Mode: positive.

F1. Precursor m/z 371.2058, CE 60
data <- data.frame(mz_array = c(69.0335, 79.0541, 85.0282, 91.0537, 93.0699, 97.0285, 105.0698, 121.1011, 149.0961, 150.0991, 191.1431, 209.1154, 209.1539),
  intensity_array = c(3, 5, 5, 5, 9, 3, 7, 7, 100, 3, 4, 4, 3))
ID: Ion formula C19H31O7+; adduct and structure open. It comes off at 332 s.
Peak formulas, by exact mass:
191.1431 C13H19O+
149.0961 C10H13O+
121.1011 C9H13+
105.0698 C8H9+
93.0699 C7H9+
91.0537 C7H7+
85.0282 C4H5O2+
79.0541 C6H7+

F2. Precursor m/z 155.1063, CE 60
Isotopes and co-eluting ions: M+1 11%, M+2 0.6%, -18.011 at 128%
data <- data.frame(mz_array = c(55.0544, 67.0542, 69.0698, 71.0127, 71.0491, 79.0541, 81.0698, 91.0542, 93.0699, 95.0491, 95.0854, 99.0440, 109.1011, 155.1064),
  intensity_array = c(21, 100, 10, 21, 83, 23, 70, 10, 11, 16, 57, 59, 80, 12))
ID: Likely formula C9H14O2 ([M+H]+, ion C9H15O2+). It comes off at 333 s.
Peak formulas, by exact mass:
155.1064 C9H15O2+ (precursor)
109.1011 C8H13+ loss of CH2O2
99.0440 C5H7O2+ loss of C4H8
95.0854 C7H11+ loss of C2H4O2
95.0491 C6H7O+ loss of C3H8O
93.0699 C7H9+ loss of C2H6O2
91.0542 C7H7+ loss of C2H8O2
81.0698 C6H9+ loss of C3H6O2
79.0541 C6H7+ loss of C3H8O2
71.0491 C4H7O+ loss of C5H8O
71.0127 C3H3O2+ loss of C6H12
69.0698 C5H9+ loss of C4H6O2
67.0542 C5H7+ loss of C4H8O2
55.0544 C4H7+

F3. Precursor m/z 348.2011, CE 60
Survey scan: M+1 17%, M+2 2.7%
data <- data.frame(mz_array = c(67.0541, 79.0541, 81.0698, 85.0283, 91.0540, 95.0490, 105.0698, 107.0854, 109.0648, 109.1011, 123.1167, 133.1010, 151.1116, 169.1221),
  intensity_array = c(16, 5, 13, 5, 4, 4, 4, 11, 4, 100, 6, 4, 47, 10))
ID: Likely formula C16H26O7 ([M+NH4]+, ion C16H30NO7+). It comes off at 334 s.
Peak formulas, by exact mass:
169.1221 C10H17O2+
151.1116 C10H15O+
133.1010 C10H13+
123.1167 C9H15+
109.1011 C8H13+
109.0648 C7H9O+
107.0854 C8H11+
95.0490 C6H7O+
85.0283 C4H5O2+
81.0698 C6H9+
79.0541 C6H7+
67.0541 C5H7+

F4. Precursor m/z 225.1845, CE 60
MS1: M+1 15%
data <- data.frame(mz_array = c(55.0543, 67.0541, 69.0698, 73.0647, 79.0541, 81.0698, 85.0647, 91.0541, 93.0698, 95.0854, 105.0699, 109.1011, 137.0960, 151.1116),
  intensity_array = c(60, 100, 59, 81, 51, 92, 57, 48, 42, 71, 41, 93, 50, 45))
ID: Ion formula C14H25O2+; adduct and structure open. It comes off at 334 s.
Peak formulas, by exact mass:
151.1116 C10H15O+ loss of C4H10O
137.0960 C9H13O+ loss of C5H12O
109.1011 C8H13+
105.0699 C8H9+
95.0854 C7H11+
93.0698 C7H9+
91.0541 C7H7+
85.0647 C5H9O+
81.0698 C6H9+
79.0541 C6H7+
73.0647 C4H9O+
69.0698 C5H9+
67.0541 C5H7+
55.0543 C4H7+

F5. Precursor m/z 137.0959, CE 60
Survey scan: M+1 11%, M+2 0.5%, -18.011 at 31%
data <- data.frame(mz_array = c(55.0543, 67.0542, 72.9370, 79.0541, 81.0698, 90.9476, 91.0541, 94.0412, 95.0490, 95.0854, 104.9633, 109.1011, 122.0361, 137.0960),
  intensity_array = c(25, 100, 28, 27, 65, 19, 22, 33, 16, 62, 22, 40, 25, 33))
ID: Ion formula C9H13O+; adduct and structure open. Possibly an in-source product of F4. It comes off at 336 s.
Peak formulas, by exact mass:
137.0960 C9H13O+ (precursor)
109.1011 C8H13+ loss of CO
95.0854 C7H11+ loss of C2H2O
95.0490 C6H7O+ loss of C3H6
94.0412 C6H6O+•
91.0541 C7H7+ loss of C2H6O
81.0698 C6H9+ loss of C3H4O
79.0541 C6H7+ loss of C3H6O
67.0542 C5H7+ loss of C4H6O
55.0543 C4H7+ loss of C5H6O

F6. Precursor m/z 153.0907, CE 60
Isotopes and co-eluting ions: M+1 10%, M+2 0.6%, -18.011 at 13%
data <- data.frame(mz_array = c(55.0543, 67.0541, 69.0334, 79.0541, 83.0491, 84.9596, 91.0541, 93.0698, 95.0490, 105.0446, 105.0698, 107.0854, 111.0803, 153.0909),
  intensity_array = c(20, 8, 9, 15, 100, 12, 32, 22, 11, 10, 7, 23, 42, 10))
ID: Ion formula C9H13O2+; adduct and structure open. It comes off at 338 s.
Peak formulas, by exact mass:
153.0909 C9H13O2+ (precursor)
111.0803 C7H11O+ loss of C2H2O
107.0854 C8H11+ loss of CH2O2
105.0698 C8H9+ loss of CH4O2
95.0490 C6H7O+ loss of C3H6O
93.0698 C7H9+ loss of C2H4O2
91.0541 C7H7+ loss of C2H6O2
83.0491 C5H7O+ loss of C4H6O
79.0541 C6H7+ loss of C3H6O2
69.0334 C4H5O+ loss of C5H8O
67.0541 C5H7+ loss of C4H6O2
55.0543 C4H7+ loss of C5H6O2

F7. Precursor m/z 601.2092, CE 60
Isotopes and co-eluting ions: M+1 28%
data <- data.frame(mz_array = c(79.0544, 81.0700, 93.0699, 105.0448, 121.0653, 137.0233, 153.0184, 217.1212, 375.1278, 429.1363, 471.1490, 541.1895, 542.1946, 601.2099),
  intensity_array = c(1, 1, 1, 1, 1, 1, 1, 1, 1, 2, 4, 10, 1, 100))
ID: Likely formula C25H38O15 ([M+Na]+, ion C25H38NaO15+). It comes off at 338 s.
Peak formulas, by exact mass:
601.2099 C25H38NaO15+ (precursor)
541.1895 C23H34NaO13+ loss of C2H4O2
471.1490 C21H27O12+
429.1363 C17H26NaO11+
375.1278 C16H23O10+
217.1212 C14H17O2+
153.0184 C7H5O4+
137.0233 C7H5O3+
121.0653 C8H9O+
93.0699 C7H9+
81.0700 C6H9+
79.0544 C6H7+

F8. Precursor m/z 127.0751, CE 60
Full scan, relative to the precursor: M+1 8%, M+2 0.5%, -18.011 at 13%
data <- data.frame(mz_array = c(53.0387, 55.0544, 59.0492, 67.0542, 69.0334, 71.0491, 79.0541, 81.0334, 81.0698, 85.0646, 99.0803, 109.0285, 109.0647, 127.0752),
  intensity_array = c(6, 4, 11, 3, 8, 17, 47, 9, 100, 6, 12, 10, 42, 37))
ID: Ion formula C7H11O2+; adduct and structure open. May be an in-source fragment. It comes off at 338 s.
Peak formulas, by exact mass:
127.0752 C7H11O2+ (precursor)
109.0647 C7H9O+ loss of H2O
99.0803 C6H11O+ loss of CO
85.0646 C5H9O+ loss of C2H2O
81.0698 C6H9+ loss of CH2O2
81.0334 C5H5O+ loss of C2H6O
79.0541 C6H7+ loss of CH4O2
71.0491 C4H7O+ loss of C3H4O
69.0334 C4H5O+ loss of C3H6O
59.0492 C3H7O+ loss of C4H4O
53.0387 C4H5+ loss of C3H6O2

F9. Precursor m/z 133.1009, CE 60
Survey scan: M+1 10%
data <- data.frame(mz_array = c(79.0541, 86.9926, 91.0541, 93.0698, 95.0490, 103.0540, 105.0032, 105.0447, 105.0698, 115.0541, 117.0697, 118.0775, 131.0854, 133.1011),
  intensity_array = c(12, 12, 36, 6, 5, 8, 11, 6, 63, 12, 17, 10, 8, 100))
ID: Ion formula C10H13+; adduct and structure open. Class: Benzene and substituted derivatives. It comes off at 338 s.
Peak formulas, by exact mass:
133.1011 C10H13+ (precursor)
118.0775 C9H10+•
117.0697 C9H9+ loss of CH4
105.0698 C8H9+ loss of C2H4
103.0540 C8H7+ loss of C2H6
93.0698 C7H9+ loss of C3H4
91.0541 C7H7+ loss of C3H6
79.0541 C6H7+ loss of C4H6

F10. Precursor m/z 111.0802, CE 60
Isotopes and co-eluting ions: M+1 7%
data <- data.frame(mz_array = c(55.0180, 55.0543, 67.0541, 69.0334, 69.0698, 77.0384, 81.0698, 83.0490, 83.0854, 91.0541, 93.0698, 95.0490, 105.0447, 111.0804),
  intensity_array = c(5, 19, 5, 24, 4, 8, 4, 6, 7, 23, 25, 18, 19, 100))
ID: Ion formula C7H11O+; adduct and structure open. Possibly an in-source product of F6. It comes off at 339 s.
Peak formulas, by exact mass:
111.0804 C7H11O+ (precursor)
95.0490 C6H7O+ loss of CH4
93.0698 C7H9+ loss of H2O
83.0854 C6H11+ loss of CO
83.0490 C5H7O+ loss of C2H4
81.0698 C6H9+ loss of CH2O
77.0384 C6H5+ loss of CH6O
69.0698 C5H9+ loss of C2H2O
69.0334 C4H5O+ loss of C3H6
67.0541 C5H7+ loss of C2H4O
55.0543 C4H7+ loss of C3H4O
55.0180 C3H3O+ loss of C4H8

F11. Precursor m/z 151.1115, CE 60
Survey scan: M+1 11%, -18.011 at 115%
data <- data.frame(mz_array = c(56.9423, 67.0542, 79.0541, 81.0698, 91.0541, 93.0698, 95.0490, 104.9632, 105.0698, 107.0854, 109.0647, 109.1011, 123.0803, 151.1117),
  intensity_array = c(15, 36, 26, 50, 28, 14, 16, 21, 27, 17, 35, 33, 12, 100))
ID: Ion formula C10H15O+; adduct and structure open. It comes off at 339 s.
Peak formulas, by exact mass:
151.1117 C10H15O+ (precursor)
123.0803 C8H11O+ loss of C2H4
109.1011 C8H13+ loss of C2H2O
109.0647 C7H9O+ loss of C3H6
107.0854 C8H11+ loss of C2H4O
105.0698 C8H9+ loss of C2H6O
95.0490 C6H7O+ loss of C4H8
93.0698 C7H9+ loss of C3H6O
91.0541 C7H7+ loss of C3H8O
81.0698 C6H9+ loss of C4H6O
79.0541 C6H7+ loss of C4H8O
67.0542 C5H7+ loss of C5H8O

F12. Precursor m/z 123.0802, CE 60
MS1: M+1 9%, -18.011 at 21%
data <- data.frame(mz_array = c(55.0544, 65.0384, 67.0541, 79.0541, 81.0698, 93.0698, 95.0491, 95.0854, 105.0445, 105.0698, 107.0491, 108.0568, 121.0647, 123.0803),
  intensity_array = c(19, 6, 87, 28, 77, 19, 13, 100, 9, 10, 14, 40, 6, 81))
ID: Ion formula C8H11O+; adduct and structure open. It comes off at 340 s.
Peak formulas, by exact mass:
123.0803 C8H11O+ (precursor)
108.0568 C7H8O+•
107.0491 C7H7O+ loss of CH4
105.0698 C8H9+ loss of H2O
95.0854 C7H11+ loss of CO
95.0491 C6H7O+ loss of C2H4
93.0698 C7H9+ loss of CH2O
81.0698 C6H9+ loss of C2H2O
79.0541 C6H7+ loss of C2H4O
67.0541 C5H7+ loss of C3H4O
65.0384 C5H5+ loss of C3H6O
55.0544 C4H7+ loss of C4H4O

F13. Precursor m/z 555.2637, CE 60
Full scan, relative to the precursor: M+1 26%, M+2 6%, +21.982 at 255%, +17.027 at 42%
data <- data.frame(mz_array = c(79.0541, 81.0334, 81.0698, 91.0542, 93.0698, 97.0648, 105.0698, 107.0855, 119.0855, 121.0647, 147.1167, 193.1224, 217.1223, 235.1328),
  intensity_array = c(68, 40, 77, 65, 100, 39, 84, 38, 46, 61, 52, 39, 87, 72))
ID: Ion C24H43O14+; neutral C24H42O14, RDBE 4; structure open. It comes off at 341 s.
Peak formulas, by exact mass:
235.1328 C14H19O3+
217.1223 C14H17O2+
193.1224 C12H17O2+
147.1167 C11H15+
121.0647 C8H9O+
119.0855 C9H11+
107.0855 C8H11+
105.0698 C8H9+
97.0648 C6H9O+
93.0698 C7H9+
91.0542 C7H7+
81.0698 C6H9+
81.0334 C5H5O+
79.0541 C6H7+

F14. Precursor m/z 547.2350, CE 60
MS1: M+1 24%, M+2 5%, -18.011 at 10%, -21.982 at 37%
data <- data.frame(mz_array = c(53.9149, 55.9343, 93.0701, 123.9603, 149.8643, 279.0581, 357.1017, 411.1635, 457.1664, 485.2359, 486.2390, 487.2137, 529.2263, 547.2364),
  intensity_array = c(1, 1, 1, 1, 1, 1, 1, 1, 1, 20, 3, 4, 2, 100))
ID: No annotation. It comes off at 341 s.

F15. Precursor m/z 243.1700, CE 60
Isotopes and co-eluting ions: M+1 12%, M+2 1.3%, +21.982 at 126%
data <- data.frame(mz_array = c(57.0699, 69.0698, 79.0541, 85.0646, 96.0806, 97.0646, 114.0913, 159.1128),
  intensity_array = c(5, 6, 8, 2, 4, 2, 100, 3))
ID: Likely formula C12H22N2O3 ([M+H]+, ion C12H23N2O3+). It comes off at 341 s.
Peak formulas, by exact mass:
114.0913 C6H12NO+
96.0806 C6H10N+
79.0541 C6H7+
69.0698 C5H9+
57.0699 C4H9+

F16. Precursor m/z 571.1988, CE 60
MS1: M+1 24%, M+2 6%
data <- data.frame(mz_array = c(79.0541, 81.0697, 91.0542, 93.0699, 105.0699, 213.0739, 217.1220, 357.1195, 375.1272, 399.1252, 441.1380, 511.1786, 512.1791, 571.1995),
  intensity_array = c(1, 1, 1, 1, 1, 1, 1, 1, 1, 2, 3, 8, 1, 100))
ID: Likely formula C24H36O14 ([M+Na]+, ion C24H36NaO14+). It comes off at 343 s.
Peak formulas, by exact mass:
571.1995 C24H36NaO14+ (precursor)
511.1786 C22H32NaO12+ loss of C2H4O2
441.1380 C20H25O11+
399.1252 C16H24NaO10+
375.1272 C16H23O10+
217.1220 C14H17O2+
213.0739 C8H14NaO5+
105.0699 C8H9+
93.0699 C7H9+
91.0542 C7H7+
81.0697 C6H9+
79.0541 C6H7+

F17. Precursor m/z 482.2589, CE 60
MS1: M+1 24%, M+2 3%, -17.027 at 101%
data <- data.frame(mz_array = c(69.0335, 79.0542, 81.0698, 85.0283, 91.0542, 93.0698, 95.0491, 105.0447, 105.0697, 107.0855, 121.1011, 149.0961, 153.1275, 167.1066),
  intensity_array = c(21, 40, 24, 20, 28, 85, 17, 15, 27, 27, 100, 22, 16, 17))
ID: Ion formula C21H40NO11+; adduct and structure open. It comes off at 344 s.
Peak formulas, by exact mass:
167.1066 C10H15O2+
153.1275 C10H17O+
149.0961 C10H13O+
121.1011 C9H13+
107.0855 C8H11+
105.0697 C8H9+
95.0491 C6H7O+
93.0698 C7H9+
91.0542 C7H7+
85.0283 C4H5O2+
81.0698 C6H9+
79.0542 C6H7+
69.0335 C4H5O+

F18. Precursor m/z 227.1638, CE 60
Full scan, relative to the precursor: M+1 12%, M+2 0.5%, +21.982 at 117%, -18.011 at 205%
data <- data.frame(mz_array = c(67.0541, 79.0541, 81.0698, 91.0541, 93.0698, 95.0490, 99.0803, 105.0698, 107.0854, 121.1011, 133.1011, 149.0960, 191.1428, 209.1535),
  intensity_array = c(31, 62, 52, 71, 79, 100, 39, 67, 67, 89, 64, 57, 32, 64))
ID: Likely formula C13H22O3 ([M+H]+, ion C13H23O3+). It comes off at 345 s.
Peak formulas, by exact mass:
209.1535 C13H21O2+ loss of H2O
191.1428 C13H19O+ loss of 2 H2O
149.0960 C10H13O+ loss of C3H10O2
133.1011 C10H13+ loss of C3H10O3
121.1011 C9H13+
107.0854 C8H11+
105.0698 C8H9+
99.0803 C6H11O+
95.0490 C6H7O+
93.0698 C7H9+
91.0541 C7H7+
81.0698 C6H9+
79.0541 C6H7+
67.0541 C5H7+

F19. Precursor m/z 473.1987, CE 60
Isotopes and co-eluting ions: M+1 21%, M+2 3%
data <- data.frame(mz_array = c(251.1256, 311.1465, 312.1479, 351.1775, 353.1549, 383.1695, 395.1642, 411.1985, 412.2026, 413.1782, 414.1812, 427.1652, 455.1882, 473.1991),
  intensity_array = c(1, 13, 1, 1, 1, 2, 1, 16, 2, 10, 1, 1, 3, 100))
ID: Likely formula C20H34O11 ([M+Na]+, ion C20H34NaO11+). It comes off at 346 s.
Chance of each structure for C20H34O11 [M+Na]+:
0.15 CC(CC=CCC(C)C(CC(=O)O)OC1OC(CO)C(O)C(O)C1O)C(O)CC(=O)O
0.85 other
Peak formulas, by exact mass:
473.1991 C20H34NaO11+ (precursor)
455.1882 C20H32NaO10+ loss of H2O
413.1782 C18H30NaO9+ loss of C2H4O2
411.1985 C19H32NaO8+ loss of CH2O3
383.1695 C19H27O8+ loss of CH7NaO3
351.1775 C17H28NaO6+
311.1465 C14H24NaO6+
251.1256 C12H20NaO4+

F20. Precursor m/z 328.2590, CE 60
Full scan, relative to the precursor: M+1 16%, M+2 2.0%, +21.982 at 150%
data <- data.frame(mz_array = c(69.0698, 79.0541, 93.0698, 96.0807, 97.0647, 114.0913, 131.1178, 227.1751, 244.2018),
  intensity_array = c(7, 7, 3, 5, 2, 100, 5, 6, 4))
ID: Likely formula C17H33N3O3 ([M+H]+, ion C17H34N3O3+). Class: Fatty Acyls. It comes off at 346 s.
Chance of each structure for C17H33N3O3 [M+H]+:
0.15 CCCCC(=O)NCCCCCC(=O)NCCCCCC(N)=O (in silico)
0.85 other
Peak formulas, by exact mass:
244.2018 C12H26N3O2+ loss of C5H8O
227.1751 C12H23N2O2+
131.1178 C6H15N2O+
114.0913 C6H12NO+
96.0807 C6H10N+
79.0541 C6H7+
69.0698 C5H9+

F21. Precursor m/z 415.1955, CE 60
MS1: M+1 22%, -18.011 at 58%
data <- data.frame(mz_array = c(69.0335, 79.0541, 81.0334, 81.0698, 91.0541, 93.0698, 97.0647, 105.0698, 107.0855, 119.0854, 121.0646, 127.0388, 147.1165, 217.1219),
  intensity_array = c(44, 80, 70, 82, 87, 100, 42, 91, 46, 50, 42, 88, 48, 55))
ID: Ion formula C20H31O9+; adduct and structure open. It comes off at 347 s.
Peak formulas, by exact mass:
217.1219 C14H17O2+
147.1165 C11H15+
127.0388 C6H7O3+
121.0646 C8H9O+
119.0854 C9H11+
107.0855 C8H11+
105.0698 C8H9+
97.0647 C6H9O+
93.0698 C7H9+
91.0541 C7H7+
81.0698 C6H9+
81.0334 C5H5O+
79.0541 C6H7+
69.0335 C4H5O+

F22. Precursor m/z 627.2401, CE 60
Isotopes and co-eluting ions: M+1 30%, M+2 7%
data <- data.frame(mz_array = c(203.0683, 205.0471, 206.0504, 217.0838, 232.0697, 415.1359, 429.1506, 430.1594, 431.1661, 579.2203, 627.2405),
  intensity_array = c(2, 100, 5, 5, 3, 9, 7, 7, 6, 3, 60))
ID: Likely formula C31H40O12 ([M+Na]+, ion C31H40NaO12+). Class: Dibenzylbutane lignans. It comes off at 349 s.
Chance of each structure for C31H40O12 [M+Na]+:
0.16 COc1cc(C(O)C(CO)Oc2c(OC)cc(C(O)C(CO)Oc3ccc(CCCO)cc3OC)cc2OC)ccc1O (in silico)
0.15 COc1cc(C(O)C(CO)Oc2ccc(C(O)C(CO)Oc3c(OC)cc(CCCO)cc3OC)cc2OC)ccc1O
0.69 other
Peak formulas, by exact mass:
627.2405 C31H40NaO12+ (precursor)
431.1661 C21H28NaO8+
429.1506 C21H26NaO8+
415.1359 C20H24NaO8+
217.0838 C11H14NaO3+
205.0471 C9H10NaO4+

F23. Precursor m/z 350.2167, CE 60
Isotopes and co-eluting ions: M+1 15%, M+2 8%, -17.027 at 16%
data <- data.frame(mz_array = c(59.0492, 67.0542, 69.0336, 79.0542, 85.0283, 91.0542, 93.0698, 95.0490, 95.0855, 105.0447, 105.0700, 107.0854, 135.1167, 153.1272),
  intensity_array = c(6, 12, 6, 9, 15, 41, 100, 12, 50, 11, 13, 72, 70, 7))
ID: Likely formula C16H28O7 ([M+NH4]+, ion C16H32NO7+). It comes off at 350 s.
Chance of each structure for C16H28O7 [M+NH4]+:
0.05 CC(C)C1(OC2OC(CO)C(O)C(O)C2O)CC=C(CO)CC1
0.05 CC(C)=CCC(O)C(C)=CCOC1OC(CO)C(O)C(O)C1O
0.90 other
Peak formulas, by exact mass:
153.1272 C10H17O+
135.1167 C10H15+
107.0854 C8H11+
105.0700 C8H9+
95.0855 C7H11+
95.0490 C6H7O+
93.0698 C7H9+
91.0542 C7H7+
85.0283 C4H5O2+
79.0542 C6H7+
69.0336 C4H5O+
67.0542 C5H7+
59.0492 C3H7O+

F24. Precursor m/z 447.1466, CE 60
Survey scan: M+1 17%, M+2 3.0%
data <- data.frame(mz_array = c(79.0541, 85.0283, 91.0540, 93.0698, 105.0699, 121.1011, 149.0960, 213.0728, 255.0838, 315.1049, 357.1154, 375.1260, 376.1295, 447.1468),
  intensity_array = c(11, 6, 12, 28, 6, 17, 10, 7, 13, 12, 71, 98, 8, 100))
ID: Likely formula C17H28O12 ([M+Na]+, ion C17H28NaO12+). It comes off at 351 s.
Chance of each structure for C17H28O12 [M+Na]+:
0.10 CC(O)C(=O)OCC(COC(=O)C(C)O)(COC(=O)C(C)O)COC(=O)C(C)O
0.08 O=C(O)CCOCC(COCCC(=O)O)(COCCC(=O)O)COCCC(=O)O
0.82 other
Peak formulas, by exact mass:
447.1468 C17H28NaO12+ (precursor)
375.1260 C14H24NaO10+ loss of C3H4O2
357.1154 C14H22NaO9+ loss of C3H6O3
315.1049 C12H20NaO8+
255.0838 C10H16NaO6+
213.0728 C8H14NaO5+
149.0960 C10H13O+
121.1011 C9H13+
105.0699 C8H9+
93.0698 C7H9+
91.0540 C7H7+
85.0283 C4H5O2+
79.0541 C6H7+

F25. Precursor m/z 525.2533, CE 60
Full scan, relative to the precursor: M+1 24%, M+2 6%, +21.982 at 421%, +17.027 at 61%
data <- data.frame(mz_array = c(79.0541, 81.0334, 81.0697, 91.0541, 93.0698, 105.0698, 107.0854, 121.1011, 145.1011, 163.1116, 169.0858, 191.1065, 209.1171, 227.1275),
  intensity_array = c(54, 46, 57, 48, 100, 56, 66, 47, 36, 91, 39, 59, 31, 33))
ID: Likely formula C23H40O13 ([M+H]+, ion C23H41O13+). It comes off at 352 s.
Peak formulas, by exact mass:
227.1275 C12H19O4+
209.1171 C12H17O3+
191.1065 C12H15O2+
169.0858 C9H13O3+
163.1116 C11H15O+
145.1011 C11H13+
121.1011 C9H13+
107.0854 C8H11+
105.0698 C8H9+
93.0698 C7H9+
91.0541 C7H7+
81.0697 C6H9+
81.0334 C5H5O+
79.0541 C6H7+

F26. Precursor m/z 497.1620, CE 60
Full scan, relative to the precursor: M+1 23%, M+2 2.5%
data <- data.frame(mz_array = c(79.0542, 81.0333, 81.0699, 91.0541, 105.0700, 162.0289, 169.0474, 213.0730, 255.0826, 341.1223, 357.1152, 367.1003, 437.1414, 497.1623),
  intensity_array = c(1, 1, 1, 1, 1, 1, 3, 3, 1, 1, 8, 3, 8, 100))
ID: Likely formula C21H30O12 ([M+Na]+, ion C21H30NaO12+). It comes off at 352 s.
Peak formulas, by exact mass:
497.1623 C21H30NaO12+ (precursor)
437.1414 C19H26NaO10+ loss of C2H4O2
367.1003 C15H20NaO9+
357.1152 C14H22NaO9+
341.1223 C16H21O8+
213.0730 C8H14NaO5+
169.0474 C6H10NaO4+
162.0289 C7H7NaO3+•
105.0700 C8H9+
91.0541 C7H7+
81.0699 C6H9+
81.0333 C5H5O+
79.0542 C6H7+

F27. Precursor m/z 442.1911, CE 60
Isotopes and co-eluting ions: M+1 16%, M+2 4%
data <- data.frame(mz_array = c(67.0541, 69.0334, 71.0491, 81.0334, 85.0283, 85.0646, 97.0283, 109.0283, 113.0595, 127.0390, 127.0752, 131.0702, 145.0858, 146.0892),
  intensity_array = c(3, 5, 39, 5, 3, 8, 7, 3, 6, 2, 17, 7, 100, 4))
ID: Likely formula C17H28O12 ([M+NH4]+, ion C17H32NO12+). Another ion of the same compound would help confirm this. It comes off at 352 s.
Peak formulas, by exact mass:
145.0858 C7H13O3+
131.0702 C6H11O3+
127.0752 C7H11O2+
113.0595 C6H9O2+
97.0283 C5H5O2+
85.0646 C5H9O+
81.0334 C5H5O+
71.0491 C4H7O+
69.0334 C4H5O+

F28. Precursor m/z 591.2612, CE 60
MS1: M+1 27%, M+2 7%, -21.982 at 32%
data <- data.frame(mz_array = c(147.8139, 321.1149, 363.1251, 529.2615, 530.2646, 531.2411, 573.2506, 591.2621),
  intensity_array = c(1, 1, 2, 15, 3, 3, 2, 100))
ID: Likely formula C25H44O14 ([M+Na]+, ion C25H44NaO14+). It comes off at 353 s.
Peak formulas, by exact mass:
591.2621 C25H44NaO14+ (precursor)
573.2506 C25H42NaO13+ loss of H2O
531.2411 C23H40NaO12+ loss of C2H4O2
529.2615 C24H42NaO11+ loss of CH2O3
363.1251 C13H24NaO10+
321.1149 C11H22NaO9+

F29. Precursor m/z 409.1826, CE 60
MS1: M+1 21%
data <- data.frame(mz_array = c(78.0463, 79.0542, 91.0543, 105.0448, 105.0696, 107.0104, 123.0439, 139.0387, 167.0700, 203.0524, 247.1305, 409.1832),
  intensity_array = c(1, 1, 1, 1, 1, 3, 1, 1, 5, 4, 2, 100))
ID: Likely formula C19H30O8 ([M+Na]+, ion C19H30NaO8+). It comes off at 353 s.
Peak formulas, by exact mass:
409.1832 C19H30NaO8+ (precursor)
247.1305 C13H20NaO3+
203.0524 C6H12NaO6+
167.0700 C9H11O3+
139.0387 C7H7O3+
123.0439 C7H7O2+
107.0104 C4H4NaO2+
105.0696 C8H9+
91.0543 C7H7+
79.0542 C6H7+
78.0463 C6H6+•

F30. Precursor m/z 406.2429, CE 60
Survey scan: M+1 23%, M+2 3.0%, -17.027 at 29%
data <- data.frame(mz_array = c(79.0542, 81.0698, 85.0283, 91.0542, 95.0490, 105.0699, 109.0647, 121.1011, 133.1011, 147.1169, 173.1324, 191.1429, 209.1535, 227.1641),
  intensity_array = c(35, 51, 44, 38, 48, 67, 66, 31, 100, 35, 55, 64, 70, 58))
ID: Likely formula C19H32O8 ([M+NH4]+, ion C19H36NO8+). Class: Prenol lipids. It comes off at 353 s.
Peak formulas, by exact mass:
227.1641 C13H23O3+
209.1535 C13H21O2+
191.1429 C13H19O+
173.1324 C13H17+
147.1169 C11H15+
133.1011 C10H13+
121.1011 C9H13+
109.0647 C7H9O+
105.0699 C8H9+
95.0490 C6H7O+
91.0542 C7H7+
85.0283 C4H5O2+
81.0698 C6H9+
79.0542 C6H7+

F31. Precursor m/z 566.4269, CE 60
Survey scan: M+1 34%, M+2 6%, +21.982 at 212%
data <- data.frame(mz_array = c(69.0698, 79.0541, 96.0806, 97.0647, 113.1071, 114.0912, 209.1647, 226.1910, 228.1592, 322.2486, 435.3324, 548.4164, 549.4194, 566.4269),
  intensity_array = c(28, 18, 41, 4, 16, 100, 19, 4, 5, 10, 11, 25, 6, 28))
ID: Ion formula probably C30H56N5O5+. Class: Lactams. It comes off at 354 s.
Chance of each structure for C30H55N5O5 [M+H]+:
0.48 O=C1CCCCCNC(=O)CCCCCNC(=O)CCCCCNC(=O)CCCCCNC(=O)CCCCCN1
0.52 other
Peak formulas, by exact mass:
566.4269 C30H56N5O5+ (precursor)
548.4164 C30H54N5O4+ loss of H2O
435.3324 C24H43N4O3+
322.2486 C18H32N3O2+
228.1592 C12H22NO3+
226.1910 C12H24N3O+
209.1647 C12H21N2O+
114.0912 C6H12NO+
113.1071 C6H13N2+
96.0806 C6H10N+
79.0541 C6H7+
69.0698 C5H9+

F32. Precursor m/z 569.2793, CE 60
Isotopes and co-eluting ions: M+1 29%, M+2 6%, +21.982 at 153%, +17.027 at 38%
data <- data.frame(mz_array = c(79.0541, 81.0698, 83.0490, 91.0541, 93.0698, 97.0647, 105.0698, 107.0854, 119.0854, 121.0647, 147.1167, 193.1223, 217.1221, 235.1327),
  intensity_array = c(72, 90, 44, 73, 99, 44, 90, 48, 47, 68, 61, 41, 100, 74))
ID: Likely formula C25H44O14 ([M+H]+, ion C25H45O14+). Another ion of the same compound would help confirm this. It comes off at 354 s.
Peak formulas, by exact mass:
235.1327 C14H19O3+
217.1221 C14H17O2+
193.1223 C12H17O2+
147.1167 C11H15+
121.0647 C8H9O+
119.0854 C9H11+
107.0854 C8H11+
105.0698 C8H9+
97.0647 C6H9O+
93.0698 C7H9+
91.0541 C7H7+
83.0490 C5H7O+
81.0698 C6H9+
79.0541 C6H7+

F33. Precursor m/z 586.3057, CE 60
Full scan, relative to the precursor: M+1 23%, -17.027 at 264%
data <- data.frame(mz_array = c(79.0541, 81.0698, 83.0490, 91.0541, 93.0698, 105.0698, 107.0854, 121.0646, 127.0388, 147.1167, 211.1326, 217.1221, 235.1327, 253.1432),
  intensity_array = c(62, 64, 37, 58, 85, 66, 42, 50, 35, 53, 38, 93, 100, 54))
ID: Likely formula C25H44O14 ([M+NH4]+, ion C25H48NO14+). Another ion of the same compound would help confirm this. It comes off at 354 s.
Peak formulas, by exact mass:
253.1432 C14H21O4+
235.1327 C14H19O3+
217.1221 C14H17O2+
211.1326 C12H19O3+
147.1167 C11H15+
127.0388 C6H7O3+
121.0646 C8H9O+
107.0854 C8H11+
105.0698 C8H9+
93.0698 C7H9+
91.0541 C7H7+
83.0490 C5H7O+
81.0698 C6H9+
79.0541 C6H7+

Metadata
Source: Quercus ilex
Acquired on: Thermo Q Exactive Orbitrap
Method: positive mode
Material: leaf
Time: day 12
Treatment: control (watered, not inoculated)
Sample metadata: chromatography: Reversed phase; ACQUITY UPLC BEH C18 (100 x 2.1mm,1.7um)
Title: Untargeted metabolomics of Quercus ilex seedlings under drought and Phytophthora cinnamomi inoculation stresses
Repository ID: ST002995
